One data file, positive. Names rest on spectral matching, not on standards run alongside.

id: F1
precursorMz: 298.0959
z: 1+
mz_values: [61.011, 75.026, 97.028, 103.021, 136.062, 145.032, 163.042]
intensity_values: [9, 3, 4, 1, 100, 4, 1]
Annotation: Assigned ions: 136.062 C5H6N5+, 61.011 C2H5S+. [M+H]+ of 5'-methylthioadenosine (C11H15N5O3S); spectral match. CSCC1OC(n2cnc3c(N)ncnc32)C(O)C1O. Retention time: 544 s.

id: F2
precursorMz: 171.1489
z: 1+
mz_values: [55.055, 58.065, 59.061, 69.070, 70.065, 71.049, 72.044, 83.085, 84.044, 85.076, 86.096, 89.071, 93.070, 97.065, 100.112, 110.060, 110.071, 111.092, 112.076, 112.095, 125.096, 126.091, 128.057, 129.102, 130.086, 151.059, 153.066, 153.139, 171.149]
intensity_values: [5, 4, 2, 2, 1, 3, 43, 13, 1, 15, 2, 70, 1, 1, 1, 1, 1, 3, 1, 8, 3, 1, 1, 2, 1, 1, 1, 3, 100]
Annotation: Main product ions: 89.071 C3H9N2O+, 72.044 C3H6NO+. C9H19N2O+; most likely C9H18N2O as [M+H]+. No structure assigned. Retention time: 543 s.
Possible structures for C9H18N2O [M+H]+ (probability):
  3-Cyclohexyl-1,1-dimethylurea, CN(C)C(=O)NC1CCCCC1 (0.27)
  something else (0.73)

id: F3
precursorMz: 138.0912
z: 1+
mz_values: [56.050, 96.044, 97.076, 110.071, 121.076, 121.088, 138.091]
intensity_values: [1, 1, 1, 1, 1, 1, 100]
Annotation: Composition C8H12NO+; not identified further. Retention time: 540 s.
Possible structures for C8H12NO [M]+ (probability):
  1-hydroxy-3,4,5-trimethylpyridin-1-ium, Cc1c[n+](O)cc(C)c1C (0.21)
  1-hydroxy-2,3,6-trimethylpyridin-1-ium, Cc1ccc(C)[n+](O)c1C (0.06)
  CCc1ccc(C)[n+](O)c1 (in silico) (0.05)
  something else (0.68)

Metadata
Organism: Mus musculus
MS platform: Thermo Exactive Plus Orbitrap
Treatment: cystine starvation plus LPS
Material: bone marrow-derived macrophages
Time: 9 h
Method: HILIC, positive mode
Genotype: wild type
Sample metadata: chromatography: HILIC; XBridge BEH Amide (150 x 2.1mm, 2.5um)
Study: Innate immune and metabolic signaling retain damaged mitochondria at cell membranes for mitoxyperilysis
